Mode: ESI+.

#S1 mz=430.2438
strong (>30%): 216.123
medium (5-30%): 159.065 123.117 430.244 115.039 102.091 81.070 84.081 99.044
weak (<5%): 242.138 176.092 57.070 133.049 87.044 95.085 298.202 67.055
Ion formula C21H36NO8+; adduct and structure open. Likely class: Carboxylic acids and derivatives. Observed at 3.1 min.
Peak formulas, by exact mass: 430.244 C21H36NO8+ precursor; 242.138 C12H20NO4+; 216.123 C10H18NO4+; 159.065 C7H11O4+; 123.117 C9H15+; 115.039 C5H7O3+; 102.091 C5H12NO+; 99.044 C5H7O2+; 84.081 C5H10N+; 81.070 C6H9+

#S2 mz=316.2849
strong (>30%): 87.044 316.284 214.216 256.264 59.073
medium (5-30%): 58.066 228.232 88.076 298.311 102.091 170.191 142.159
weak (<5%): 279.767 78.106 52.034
Ion formula probably C18H38NO3+. Observed at 5.4 min.
Peak formulas, by exact mass: 316.284 C18H38NO3+ precursor; 256.264 C16H34NO+ loss of C2H4O2; 228.232 C14H30NO+ loss of C4H8O2; 214.216 C13H28NO+; 170.191 C11H24N+; 142.159 C9H20N+; 102.091 C5H12NO+; 88.076 C4H10NO+; 87.044 C4H7O2+; 58.066 C3H8N+

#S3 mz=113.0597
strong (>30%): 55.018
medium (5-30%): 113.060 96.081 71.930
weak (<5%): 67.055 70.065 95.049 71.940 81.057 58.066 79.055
Ion formula C6H9O2+; adduct and structure open. Observed at 3.7 min.
Peak formulas, by exact mass: 113.060 C6H9O2+ precursor; 55.018 C3H3O+ loss of C3H6O

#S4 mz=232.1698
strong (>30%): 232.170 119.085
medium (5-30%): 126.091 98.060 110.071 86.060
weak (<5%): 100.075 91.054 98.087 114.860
Ion formula C15H22NO+; adduct and structure open. Likely class: Benzene and substituted derivatives. Observed at 5.2 min.
Peak formulas, by exact mass: 232.170 C15H22NO+ precursor; 126.091 C7H12NO+; 119.085 C9H11+; 100.075 C5H10NO+; 98.060 C5H8NO+; 91.054 C7H7+; 86.060 C4H8NO+

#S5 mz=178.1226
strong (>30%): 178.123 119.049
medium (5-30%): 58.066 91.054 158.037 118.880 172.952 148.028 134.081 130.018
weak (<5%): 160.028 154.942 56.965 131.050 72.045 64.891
Likely formula C11H15NO ([M+H]+, ion C11H16NO+). Observed at 0.3 min.
Peak formulas, by exact mass: 178.123 C11H16NO+ precursor; 119.049 C8H7O+ loss of C3H9N; 91.054 C7H7+ loss of C4H9NO; 58.066 C3H8N+

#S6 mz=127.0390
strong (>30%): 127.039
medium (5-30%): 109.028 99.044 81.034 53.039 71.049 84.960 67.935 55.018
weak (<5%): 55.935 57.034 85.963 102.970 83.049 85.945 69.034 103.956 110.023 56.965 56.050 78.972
Ion formula C6H7O3+; adduct and structure open. Observed at 0.5 min.
Peak formulas, by exact mass: 127.039 C6H7O3+ precursor; 109.028 C6H5O2+ loss of H2O; 99.044 C5H7O2+ loss of CO; 83.049 C5H7O+ loss of CO2; 81.034 C5H5O+ loss of CH2O2; 71.049 C4H7O+ loss of C2O2; 69.034 C4H5O+ loss of C2H2O2; 57.034 C3H5O+ loss of C3H2O2; 55.018 C3H3O+ loss of C3H4O2; 53.039 C4H5+ loss of C2H2O3

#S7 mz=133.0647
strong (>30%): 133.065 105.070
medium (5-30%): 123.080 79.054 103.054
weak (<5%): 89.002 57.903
Ion formula C9H9O+; adduct and structure open. Likely class: Benzene and substituted derivatives. Observed at 5.3 min.
Peak formulas, by exact mass: 133.065 C9H9O+ precursor; 105.070 C8H9+ loss of CO; 103.054 C8H7+ loss of CH2O; 79.054 C6H7+ loss of C3H2O

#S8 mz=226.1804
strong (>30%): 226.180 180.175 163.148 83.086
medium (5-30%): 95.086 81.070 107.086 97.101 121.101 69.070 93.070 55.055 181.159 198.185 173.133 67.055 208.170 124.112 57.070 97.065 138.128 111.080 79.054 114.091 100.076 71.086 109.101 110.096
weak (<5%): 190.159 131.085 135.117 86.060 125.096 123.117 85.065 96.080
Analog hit: FA 13:1;O2 | [M+H-H2O]+ | delta -0.9840 | +HN -O. That gives C13H24NO2+. Likely change: O replaced by NH (such as acid to amide). The link is tentative. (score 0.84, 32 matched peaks). Observed at 4.4 min.
Peak formulas, by exact mass: 226.180 C13H24NO2+ precursor; 181.159 C12H21O+ loss of CH3NO; 180.175 C12H22N+ loss of CH2O2; 163.148 C12H19+ loss of CH5NO2; 138.128 C9H16N+ loss of C4H8O2; 135.117 C10H15+ loss of C3H9NO2; 125.096 C8H13O+; 124.112 C8H14N+; 123.117 C9H15+; 121.101 C9H13+; 114.091 C6H12NO+; 111.080 C7H11O+; 110.096 C7H12N+; 109.101 C8H13+; 107.086 C8H11+; 100.076 C5H10NO+; 97.101 C7H13+; 97.065 C6H9O+; 96.080 C6H10N+; 95.086 C7H11+; 93.070 C7H9+; 85.065 C5H9O+; 83.086 C6H11+; 81.070 C6H9+; 79.054 C6H7+; 71.086 C5H11+; 69.070 C5H9+; 67.055 C5H7+; 57.070 C4H9+; 55.055 C4H7+

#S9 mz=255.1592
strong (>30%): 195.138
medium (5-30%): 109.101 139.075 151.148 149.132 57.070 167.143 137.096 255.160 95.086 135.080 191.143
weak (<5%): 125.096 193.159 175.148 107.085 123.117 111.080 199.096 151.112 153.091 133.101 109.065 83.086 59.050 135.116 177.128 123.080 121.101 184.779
Likely formula C14H22O4 ([M+H]+, ion C14H23O4+). Observed at 4.8 min.
Peak formulas, by exact mass: 255.160 C14H23O4+ precursor; 195.138 C12H19O2+ loss of C2H4O2; 193.159 C13H21O+ loss of CH2O3; 191.143 C13H19O+ loss of CH2O2 + H2O; 167.143 C11H19O+ loss of C3H4O3; 151.148 C11H19+; 149.132 C11H17+; 139.075 C8H11O2+; 137.096 C9H13O+; 135.080 C9H11O+; 125.096 C8H13O+; 109.101 C8H13+; 95.086 C7H11+; 57.070 C4H9+

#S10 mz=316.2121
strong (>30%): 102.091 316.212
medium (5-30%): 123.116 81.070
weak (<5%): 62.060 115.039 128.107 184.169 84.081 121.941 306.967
Likely formula C16H29NO5 ([M+H]+, ion C16H30NO5+). Likely class: Fatty Acyls. Observed at 2.1 min.
Peak formulas, by exact mass: 316.212 C16H30NO5+ precursor; 123.116 C9H15+; 102.091 C5H12NO+; 81.070 C6H9+; 62.060 C2H8NO+
Ranked candidates for C16H29NO5 [M+H]+: COC(=O)CCC(=O)OCCN1C(C)(C)CC(O)CC1(C)C, p=11%; CC1(C)CC(OC(=O)CCCC(=O)O)CC(C)(C)N1CCO (in silico), p=3%; COC(=O)CCC(=O)OC1CC(C)(C)N(CCO)C(C)(C)C1 (in silico), p=3%; not listed, p=83%

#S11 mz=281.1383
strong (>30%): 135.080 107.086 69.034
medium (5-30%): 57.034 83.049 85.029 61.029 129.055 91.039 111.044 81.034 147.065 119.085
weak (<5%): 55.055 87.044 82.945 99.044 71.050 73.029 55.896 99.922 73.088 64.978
Ion formula C15H21O5+; adduct and structure open. Observed at 5.5 min.
Peak formulas, by exact mass: 147.065 C6H11O4+; 135.080 C9H11O+; 129.055 C6H9O3+; 119.085 C9H11+; 111.044 C6H7O2+; 107.086 C8H11+; 91.039 C3H7O3+; 85.029 C4H5O2+; 83.049 C5H7O+; 81.034 C5H5O+; 69.034 C4H5O+; 61.029 C2H5O2+; 57.034 C3H5O+; 55.055 C4H7+
Ranked candidates for C15H22O6 [M+H-H2O]+: Cc1ccc(C2OC(CO)C(O)C(C(O)CO)O2)cc1C, p=27%; Cc1ccc(C2OCC(O)C(C(O)C(O)CO)O2)cc1C, p=9%; Cc1ccc(C2OCC(O)C(C(O)C(O)CO)O2)c(C)c1, p=7%; not listed, p=57%

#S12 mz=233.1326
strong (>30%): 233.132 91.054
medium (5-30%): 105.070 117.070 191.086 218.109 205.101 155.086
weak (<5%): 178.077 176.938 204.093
Ion formula C18H17+; adduct and structure open. Observed at 4.4 min.
Peak formulas, by exact mass: 233.132 C18H17+ precursor; 218.109 C17H14+•; 205.101 C16H13+ loss of C2H4; 191.086 C15H11+ loss of C3H6; 178.077 C14H10+•; 155.086 C12H11+ loss of C6H6; 117.070 C9H9+; 105.070 C8H9+; 91.054 C7H7+

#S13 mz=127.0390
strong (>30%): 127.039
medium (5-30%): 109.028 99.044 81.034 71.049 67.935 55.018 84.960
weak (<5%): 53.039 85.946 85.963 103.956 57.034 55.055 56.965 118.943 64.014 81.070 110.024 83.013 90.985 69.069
Ion formula C6H7O3+; adduct and structure open. Likely class: Pyrans. Observed at 0.1 min.
Peak formulas, by exact mass: 127.039 C6H7O3+ precursor; 109.028 C6H5O2+ loss of H2O; 99.044 C5H7O2+ loss of CO; 83.013 C4H3O2+ loss of C2H4O; 81.034 C5H5O+ loss of CH2O2; 71.049 C4H7O+ loss of C2O2; 57.034 C3H5O+ loss of C3H2O2; 55.055 C4H7+ loss of C2O3; 55.018 C3H3O+ loss of C3H4O2; 53.039 C4H5+ loss of C2H2O3

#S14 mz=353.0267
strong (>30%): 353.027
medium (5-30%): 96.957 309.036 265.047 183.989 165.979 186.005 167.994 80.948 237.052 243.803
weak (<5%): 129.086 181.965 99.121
No annotation. Observed at 0.3 min.

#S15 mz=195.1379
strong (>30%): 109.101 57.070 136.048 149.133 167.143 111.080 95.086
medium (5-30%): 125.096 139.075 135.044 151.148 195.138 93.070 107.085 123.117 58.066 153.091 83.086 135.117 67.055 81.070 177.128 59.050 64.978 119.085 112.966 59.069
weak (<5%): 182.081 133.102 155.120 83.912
Ion formula C12H19O2+; adduct and structure open. Observed at 4.8 min.
Peak formulas, by exact mass: 195.138 C12H19O2+ precursor; 177.128 C12H17O+ loss of H2O; 167.143 C11H19O+ loss of CO; 153.091 C9H13O2+ loss of C3H6; 151.148 C11H19+ loss of CO2; 149.133 C11H17+ loss of CH2O2; 139.075 C8H11O2+ loss of C4H8; 135.117 C10H15+ loss of C2H4O2; 133.102 C10H13+ loss of C2H6O2; 125.096 C8H13O+ loss of C4H6O; 123.117 C9H15+ loss of C3H4O2; 119.085 C9H11+ loss of C3H8O2; 111.080 C7H11O+ loss of C5H8O; 109.101 C8H13+ loss of C4H6O2; 107.085 C8H11+ loss of C4H8O2; 95.086 C7H11+; 93.070 C7H9+; 83.086 C6H11+; 81.070 C6H9+; 67.055 C5H7+; 59.050 C3H7O+; 57.070 C4H9+

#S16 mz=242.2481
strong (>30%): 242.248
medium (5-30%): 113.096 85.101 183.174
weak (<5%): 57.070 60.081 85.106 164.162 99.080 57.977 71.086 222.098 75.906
Ion formula C15H32NO+; adduct and structure open. Observed at 4.1 min.
Peak formulas, by exact mass: 242.248 C15H32NO+ precursor; 183.174 C12H23O+ loss of C3H9N; 113.096 C7H13O+; 99.080 C6H11O+; 85.101 C6H13+; 71.086 C5H11+; 60.081 C3H10N+; 57.070 C4H9+
Ranked candidates for C15H32NO [M]+: CCCCCCC(=O)CCCCC[N+](C)(C)C (in silico), p=11%; not listed, p=89%

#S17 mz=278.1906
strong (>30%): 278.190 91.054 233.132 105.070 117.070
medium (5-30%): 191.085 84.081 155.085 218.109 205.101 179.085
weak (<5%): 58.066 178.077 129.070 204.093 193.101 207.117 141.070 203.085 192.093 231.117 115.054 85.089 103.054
Putatively Amitriptyline (C20H23N, [M+H]+): CN(C)CCC=C1c2ccccc2CCc2ccccc21. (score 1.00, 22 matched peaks). Observed at 4.4 min.
Peak formulas, by exact mass: 278.190 C20H24N+ precursor; 233.132 C18H17+ loss of C2H7N; 218.109 C17H14+•; 207.117 C16H15+ loss of C4H9N; 205.101 C16H13+ loss of C4H11N; 193.101 C15H13+ loss of C5H11N; 191.085 C15H11+ loss of C5H13N; 179.085 C14H11+ loss of C6H13N; 155.085 C12H11+; 141.070 C11H9+; 129.070 C10H9+; 117.070 C9H9+; 115.054 C9H7+; 105.070 C8H9+; 103.054 C8H7+; 91.054 C7H7+ benzyl/tropylium; 84.081 C5H10N+; 58.066 C3H8N+ dimethyliminium

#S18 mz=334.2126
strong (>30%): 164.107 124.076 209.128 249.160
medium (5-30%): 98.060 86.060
Likely formula C18H27N3O3 ([M+H]+, ion C18H28N3O3+). Observed at 2.6 min.
Peak formulas, by exact mass: 249.160 C14H21N2O2+ loss of C4H7NO; 209.128 C11H17N2O2+; 164.107 C10H14NO+; 124.076 C7H10NO+; 98.060 C5H8NO+; 86.060 C4H8NO+
Ranked candidates for C18H27N3O3 [M+H]+: O=C1CCCN1C=CCC(CCN1CCCC1=O)N1CCCC1=O (in silico), p=7%; O=C1CCCN1C1CC(N2CCCC2=O)CC(N2CCCC2=O)C1 (in silico), p=3%; not listed, p=90%

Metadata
Source given for the study: environmental samples
Acquired on: Q Exactive
Preparation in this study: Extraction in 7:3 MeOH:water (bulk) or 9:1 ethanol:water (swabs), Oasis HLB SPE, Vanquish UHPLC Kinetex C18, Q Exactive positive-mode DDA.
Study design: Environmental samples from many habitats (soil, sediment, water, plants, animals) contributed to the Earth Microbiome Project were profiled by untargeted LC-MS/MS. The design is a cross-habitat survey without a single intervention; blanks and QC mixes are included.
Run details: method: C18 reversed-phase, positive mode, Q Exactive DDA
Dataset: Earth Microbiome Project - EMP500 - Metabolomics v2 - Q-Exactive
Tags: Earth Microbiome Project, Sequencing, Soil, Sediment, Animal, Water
